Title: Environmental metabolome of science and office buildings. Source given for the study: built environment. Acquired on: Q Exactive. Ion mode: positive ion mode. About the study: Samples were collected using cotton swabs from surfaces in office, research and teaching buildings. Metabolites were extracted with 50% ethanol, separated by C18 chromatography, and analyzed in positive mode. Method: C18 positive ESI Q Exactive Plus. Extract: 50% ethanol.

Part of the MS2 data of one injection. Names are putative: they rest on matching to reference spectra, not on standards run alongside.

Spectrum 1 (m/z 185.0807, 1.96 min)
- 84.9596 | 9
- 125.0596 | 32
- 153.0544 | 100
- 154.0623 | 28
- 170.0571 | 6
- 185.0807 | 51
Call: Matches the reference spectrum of 3,4,5-Trimethoxyphenol. Formula C9H12O4, ion [M+H]+, structure COc1cc(O)cc(OC)c1OC.
Peak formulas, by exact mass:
125.0596: C7H9O2+ (C2H4O2 lost)
153.0544: C8H9O3+ (CH4O lost)
154.0623: C8H10O3+•
185.0807: precursor

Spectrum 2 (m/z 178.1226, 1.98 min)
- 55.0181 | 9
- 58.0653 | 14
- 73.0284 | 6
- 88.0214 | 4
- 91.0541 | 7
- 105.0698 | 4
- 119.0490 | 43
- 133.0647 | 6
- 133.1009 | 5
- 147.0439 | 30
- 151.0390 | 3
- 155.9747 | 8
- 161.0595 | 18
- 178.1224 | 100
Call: Ion formula C11H16NO+; adduct and structure open. Confidence 0.94.
Peak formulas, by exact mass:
55.0181: C3H3O+
58.0653: C3H8N+
91.0541: C7H7+ (C4H9NO lost)
105.0698: C8H9+ (C3H7NO lost)
119.0490: C8H7O+ (C3H9N lost)
133.0647: C9H9O+ (C2H7N lost)
133.1009: C10H13+ (CH3NO lost)
178.1224: precursor
Possible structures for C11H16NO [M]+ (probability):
0.19 trimethyl(phenacyl)azanium, C[N+](C)(C)CC(=O)c1ccccc1
0.06 (2-formylphenyl)methyl-trimethylazanium, C[N+](C)(C)Cc1ccccc1C=O
0.75 not listed

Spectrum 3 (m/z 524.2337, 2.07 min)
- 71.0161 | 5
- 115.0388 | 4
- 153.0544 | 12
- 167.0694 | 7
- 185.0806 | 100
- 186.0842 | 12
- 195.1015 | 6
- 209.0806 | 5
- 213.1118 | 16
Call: C22H38NO13+; most likely C22H34O13 as [M+NH4]+. No structure assigned. Confidence 0.96.
Peak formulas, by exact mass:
115.0388: C5H7O3+
153.0544: C8H9O3+
167.0694: C9H11O3+
185.0806: C9H13O4+
195.1015: C11H15O3+
209.0806: C11H13O4+
213.1118: C11H17O4+

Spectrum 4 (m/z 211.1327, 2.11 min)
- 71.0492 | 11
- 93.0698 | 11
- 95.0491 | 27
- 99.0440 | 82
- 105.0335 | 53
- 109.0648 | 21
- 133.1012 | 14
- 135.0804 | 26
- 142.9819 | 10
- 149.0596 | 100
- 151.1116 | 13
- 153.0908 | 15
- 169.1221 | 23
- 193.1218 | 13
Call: Ion formula C12H19O3+; adduct and structure open. Confidence 1.00.
Peak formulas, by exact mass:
71.0492: C4H7O+
93.0698: C7H9+
95.0491: C6H7O+
99.0440: C5H7O2+
105.0335: C7H5O+
109.0648: C7H9O+
133.1012: C10H13+ (C2H6O3 lost)
135.0804: C9H11O+ (C3H8O2 lost)
149.0596: C9H9O2+ (C3H10O lost)
151.1116: C10H15O+ (C2H4O2 lost)
153.0908: C9H13O2+ (C3H6O lost)
169.1221: C10H17O2+ (C2H2O lost)
193.1218: C12H17O2+ (H2O lost)

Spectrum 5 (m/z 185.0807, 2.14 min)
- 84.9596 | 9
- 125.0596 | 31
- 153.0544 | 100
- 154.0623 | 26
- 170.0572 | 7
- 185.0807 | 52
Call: Putatively 3,4,5-Trimethoxyphenol (C9H12O4, [M+H]+): COc1cc(O)cc(OC)c1OC. (Benzenoids > Phenols) Co-elutes with 3, which gives this ion as a fragment: possibly formed in the source.
Peak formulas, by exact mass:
125.0596: C7H9O2+ (C2H4O2 lost)
153.0544: C8H9O3+ (CH4O lost)
154.0623: C8H10O3+•
185.0807: precursor

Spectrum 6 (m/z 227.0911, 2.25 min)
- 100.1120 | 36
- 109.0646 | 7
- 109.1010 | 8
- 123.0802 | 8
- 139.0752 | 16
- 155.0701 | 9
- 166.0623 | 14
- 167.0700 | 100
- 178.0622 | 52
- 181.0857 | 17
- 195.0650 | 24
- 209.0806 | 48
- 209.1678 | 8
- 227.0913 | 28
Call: Ion formula C11H15O5+; adduct and structure open. May be an in-source fragment. Confidence 1.00.
Peak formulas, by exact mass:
109.0646: C7H9O+
109.1010: C8H13+
123.0802: C8H11O+
139.0752: C8H11O2+ (C3H4O3 lost)
155.0701: C8H11O3+ (C3H4O2 lost)
166.0623: C9H10O3+•
167.0700: C9H11O3+ (C2H4O2 lost)
178.0622: C10H10O3+•
181.0857: C10H13O3+ (CH2O2 lost)
195.0650: C10H11O4+ (CH4O lost)
209.0806: C11H13O4+ (H2O lost)
227.0913: precursor

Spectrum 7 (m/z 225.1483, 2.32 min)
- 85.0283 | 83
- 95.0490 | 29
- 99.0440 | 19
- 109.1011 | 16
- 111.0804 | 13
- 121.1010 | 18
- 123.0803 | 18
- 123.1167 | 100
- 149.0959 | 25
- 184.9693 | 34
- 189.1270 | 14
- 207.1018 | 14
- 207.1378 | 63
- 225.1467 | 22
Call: Ion formula C13H21O3+; adduct and structure open. Confidence 1.00.
Peak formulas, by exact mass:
85.0283: C4H5O2+
95.0490: C6H7O+
99.0440: C5H7O2+
109.1011: C8H13+
111.0804: C7H11O+
121.1010: C9H13+
123.0803: C8H11O+
123.1167: C9H15+
149.0959: C10H13O+ (C3H8O2 lost)
189.1270: C13H17O+ (2 H2O lost)
207.1378: C13H19O2+ (H2O lost)
225.1467: precursor

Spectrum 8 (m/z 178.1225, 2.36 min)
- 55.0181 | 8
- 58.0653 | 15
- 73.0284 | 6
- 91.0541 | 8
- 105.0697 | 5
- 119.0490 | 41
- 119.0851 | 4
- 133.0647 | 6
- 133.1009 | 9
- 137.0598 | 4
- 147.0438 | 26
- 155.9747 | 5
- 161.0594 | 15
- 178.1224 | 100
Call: Ion formula C11H16NO+; adduct and structure open. Confidence 0.94.
Peak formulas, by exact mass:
55.0181: C3H3O+
58.0653: C3H8N+
91.0541: C7H7+ (C4H9NO lost)
105.0697: C8H9+ (C3H7NO lost)
119.0490: C8H7O+ (C3H9N lost)
119.0851: C9H11+ (C2H5NO lost)
133.0647: C9H9O+ (C2H7N lost)
133.1009: C10H13+ (CH3NO lost)
178.1224: precursor
Possible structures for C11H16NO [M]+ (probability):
0.33 trimethyl(phenacyl)azanium, C[N+](C)(C)CC(=O)c1ccccc1
0.67 not listed

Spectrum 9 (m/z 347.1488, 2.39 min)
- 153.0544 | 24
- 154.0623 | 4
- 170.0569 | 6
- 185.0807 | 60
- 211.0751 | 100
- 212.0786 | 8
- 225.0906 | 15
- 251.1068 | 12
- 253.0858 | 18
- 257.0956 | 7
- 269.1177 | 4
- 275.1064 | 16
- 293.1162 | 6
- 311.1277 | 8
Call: Best ion formula, uncertain: C19H23O6+. Confidence 0.56.
Peak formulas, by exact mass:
153.0544: C8H9O3+
185.0807: C9H13O4+
211.0751: C14H11O2+
225.0906: C15H13O2+
251.1068: C17H15O2+ (C2H8O4 lost)
253.0858: C16H13O3+ (C3H10O3 lost)
257.0956: C19H13O+ (H10O5 lost)
269.1177: C17H17O3+ (C2H6O3 lost)
275.1064: C19H15O2+ (H8O4 lost)
293.1162: C19H17O3+ (3 H2O lost)
311.1277: C19H19O4+ (2 H2O lost)

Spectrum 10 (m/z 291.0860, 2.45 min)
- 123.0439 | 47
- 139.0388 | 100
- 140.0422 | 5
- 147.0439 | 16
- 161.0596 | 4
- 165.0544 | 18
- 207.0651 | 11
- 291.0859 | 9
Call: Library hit: epicatechin; C15H14O6; [M+H]+; Oc1cc(O)c2c(c1)OC(c1ccc(O)c(O)c1)C(O)C2. Could also be 3`,4,4`,5,7-Pentahydroxyflavan (Oc1cc(O)c2c(c1)OC(c1ccc(O)c(O)c1)CC2O).
Peak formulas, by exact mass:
123.0439: C7H7O2+
139.0388: C7H7O3+
147.0439: C9H7O2+
161.0596: C10H9O2+
165.0544: C9H9O3+
207.0651: C11H11O4+ (C4H4O2 lost)
291.0859: precursor

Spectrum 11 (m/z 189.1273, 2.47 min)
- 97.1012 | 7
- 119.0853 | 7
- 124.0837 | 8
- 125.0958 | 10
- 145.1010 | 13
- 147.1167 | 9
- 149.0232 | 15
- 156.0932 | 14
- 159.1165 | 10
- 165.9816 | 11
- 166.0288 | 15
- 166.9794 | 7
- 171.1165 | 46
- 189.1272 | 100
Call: Ion formula C13H17O+; adduct and structure open. Confidence 0.99.
Peak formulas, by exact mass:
97.1012: C7H13+ (C6H4O lost)
119.0853: C9H11+ (C4H6O lost)
145.1010: C11H13+ (C2H4O lost)
147.1167: C11H15+ (C2H2O lost)
156.0932: C12H12+•
159.1165: C12H15+ (CH2O lost)
171.1165: C13H15+ (H2O lost)
189.1272: precursor

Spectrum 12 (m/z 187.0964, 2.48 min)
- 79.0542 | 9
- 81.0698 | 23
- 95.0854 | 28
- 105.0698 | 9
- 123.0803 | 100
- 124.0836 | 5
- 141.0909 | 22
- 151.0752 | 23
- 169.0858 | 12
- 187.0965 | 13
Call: Ion formula C9H15O4+; adduct and structure open. Confidence 1.00.
Peak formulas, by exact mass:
79.0542: C6H7+
81.0698: C6H9+
95.0854: C7H11+ (C2H4O4 lost)
105.0698: C8H9+ (CH6O4 lost)
123.0803: C8H11O+ (CH2O2 + H2O lost)
141.0909: C8H13O2+ (CH2O2 lost)
151.0752: C9H11O2+ (2 H2O lost)
169.0858: C9H13O3+ (H2O lost)
187.0965: precursor

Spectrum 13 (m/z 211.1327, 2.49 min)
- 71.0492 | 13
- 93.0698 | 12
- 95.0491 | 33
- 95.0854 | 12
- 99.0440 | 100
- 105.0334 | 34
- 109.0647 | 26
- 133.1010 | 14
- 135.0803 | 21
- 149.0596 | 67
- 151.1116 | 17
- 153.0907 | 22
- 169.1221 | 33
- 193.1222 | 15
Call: Ion formula C12H19O3+; adduct and structure open. Confidence 1.00.
Peak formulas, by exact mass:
71.0492: C4H7O+
93.0698: C7H9+
95.0491: C6H7O+
95.0854: C7H11+
99.0440: C5H7O2+
105.0334: C7H5O+
109.0647: C7H9O+
133.1010: C10H13+ (C2H6O3 lost)
135.0803: C9H11O+ (C3H8O2 lost)
149.0596: C9H9O2+ (C3H10O lost)
151.1116: C10H15O+ (C2H4O2 lost)
153.0907: C9H13O2+ (C3H6O lost)
169.1221: C10H17O2+ (C2H2O lost)
193.1222: C12H17O2+ (H2O lost)

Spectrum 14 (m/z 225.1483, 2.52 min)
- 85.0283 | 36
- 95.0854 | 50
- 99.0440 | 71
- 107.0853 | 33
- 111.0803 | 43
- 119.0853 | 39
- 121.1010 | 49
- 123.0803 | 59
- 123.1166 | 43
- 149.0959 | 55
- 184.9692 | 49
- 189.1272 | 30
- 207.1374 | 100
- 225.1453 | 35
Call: Ion formula C13H21O3+; adduct and structure open. Confidence 1.00.
Peak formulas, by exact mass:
85.0283: C4H5O2+
95.0854: C7H11+
99.0440: C5H7O2+
107.0853: C8H11+
111.0803: C7H11O+
119.0853: C9H11+
121.1010: C9H13+
123.0803: C8H11O+
123.1166: C9H15+
149.0959: C10H13O+ (C3H8O2 lost)
189.1272: C13H17O+ (2 H2O lost)
207.1374: C13H19O2+ (H2O lost)

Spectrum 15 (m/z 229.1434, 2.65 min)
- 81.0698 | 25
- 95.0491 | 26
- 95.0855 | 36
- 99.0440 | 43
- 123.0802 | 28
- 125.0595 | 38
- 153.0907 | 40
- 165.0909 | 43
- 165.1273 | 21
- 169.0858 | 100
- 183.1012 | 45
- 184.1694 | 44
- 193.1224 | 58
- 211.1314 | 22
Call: C12H21O4+; most likely C12H20O4 as [M+H]+. No structure assigned. Confidence 0.98.
Peak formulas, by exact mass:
81.0698: C6H9+
95.0491: C6H7O+
95.0855: C7H11+
99.0440: C5H7O2+
123.0802: C8H11O+
125.0595: C7H9O2+
153.0907: C9H13O2+ (C3H8O2 lost)
165.0909: C10H13O2+ (C2H8O2 lost)
165.1273: C11H17O+ (CH2O2 + H2O lost)
169.0858: C9H13O3+ (C3H8O lost)
183.1012: C10H15O3+ (C2H6O lost)
193.1224: C12H17O2+ (2 H2O lost)

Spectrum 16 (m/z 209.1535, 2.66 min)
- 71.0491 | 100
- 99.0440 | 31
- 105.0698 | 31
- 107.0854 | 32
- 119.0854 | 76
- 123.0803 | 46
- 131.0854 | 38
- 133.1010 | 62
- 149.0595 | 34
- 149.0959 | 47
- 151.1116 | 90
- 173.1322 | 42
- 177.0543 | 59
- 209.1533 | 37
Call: Ion formula C13H21O2+; adduct and structure open. Confidence 1.00.
Peak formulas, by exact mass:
71.0491: C4H7O+
99.0440: C5H7O2+
105.0698: C8H9+
107.0854: C8H11+
119.0854: C9H11+ (C4H10O2 lost)
123.0803: C8H11O+ (C5H10O lost)
131.0854: C10H11+ (C3H10O2 lost)
133.1010: C10H13+ (C3H8O2 lost)
149.0959: C10H13O+ (C3H8O lost)
151.1116: C10H15O+ (C3H6O lost)
173.1322: C13H17+ (2 H2O lost)
209.1533: precursor

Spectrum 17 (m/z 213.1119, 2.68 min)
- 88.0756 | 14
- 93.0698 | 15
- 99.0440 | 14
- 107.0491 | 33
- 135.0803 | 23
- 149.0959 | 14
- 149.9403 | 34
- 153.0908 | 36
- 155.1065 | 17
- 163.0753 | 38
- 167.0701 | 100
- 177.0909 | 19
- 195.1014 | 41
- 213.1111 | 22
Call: Ion formula C11H17O4+; adduct and structure open. Class: Phenols. Confidence 1.00.
Peak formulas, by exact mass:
93.0698: C7H9+
99.0440: C5H7O2+
107.0491: C7H7O+
135.0803: C9H11O+ (C2H6O3 lost)
149.0959: C10H13O+ (CH2O2 + H2O lost)
153.0908: C9H13O2+ (C2H4O2 lost)
155.1065: C9H15O2+ (C2H2O2 lost)
163.0753: C10H11O2+ (CH6O2 lost)
167.0701: C9H11O3+ (C2H6O lost)
177.0909: C11H13O2+ (2 H2O lost)
195.1014: C11H15O3+ (H2O lost)
213.1111: precursor

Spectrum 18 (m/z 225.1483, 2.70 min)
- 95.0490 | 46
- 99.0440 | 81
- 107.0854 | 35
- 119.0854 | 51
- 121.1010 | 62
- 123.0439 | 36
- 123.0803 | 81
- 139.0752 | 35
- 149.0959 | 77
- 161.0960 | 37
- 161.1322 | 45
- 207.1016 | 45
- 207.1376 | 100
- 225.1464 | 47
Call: Ion formula C13H21O3+; adduct and structure open. Confidence 1.00.
Peak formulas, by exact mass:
95.0490: C6H7O+
99.0440: C5H7O2+
107.0854: C8H11+
119.0854: C9H11+
121.1010: C9H13+
123.0439: C7H7O2+
123.0803: C8H11O+
139.0752: C8H11O2+ (C5H10O lost)
149.0959: C10H13O+ (C3H8O2 lost)
161.0960: C11H13O+ (C2H8O2 lost)
161.1322: C12H17+ (CH2O2 + H2O lost)
207.1376: C13H19O2+ (H2O lost)
225.1464: precursor

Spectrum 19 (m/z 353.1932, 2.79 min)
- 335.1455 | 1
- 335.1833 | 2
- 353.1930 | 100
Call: Ion formula C17H30NaO6+; adduct and structure open. Confidence 0.93.
Peak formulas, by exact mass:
335.1833: C17H28NaO5+ (H2O lost)
353.1930: precursor

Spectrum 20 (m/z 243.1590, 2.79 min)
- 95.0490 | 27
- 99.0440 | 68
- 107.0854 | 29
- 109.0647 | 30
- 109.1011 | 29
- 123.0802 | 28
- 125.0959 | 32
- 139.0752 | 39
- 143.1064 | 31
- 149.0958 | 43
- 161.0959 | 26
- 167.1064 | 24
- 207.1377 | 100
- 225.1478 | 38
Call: C13H23O4+; most likely C13H22O4 as [M+H]+. No structure assigned. Confidence 0.91.
Peak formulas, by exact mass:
95.0490: C6H7O+
99.0440: C5H7O2+
107.0854: C8H11+
109.0647: C7H9O+
109.1011: C8H13+
123.0802: C8H11O+
139.0752: C8H11O2+
143.1064: C8H15O2+
149.0958: C10H13O+ (C3H10O3 lost)
161.0959: C11H13O+ (C2H10O3 lost)
167.1064: C10H15O2+ (C3H8O2 lost)
207.1377: C13H19O2+ (2 H2O lost)
225.1478: C13H21O3+ (H2O lost)
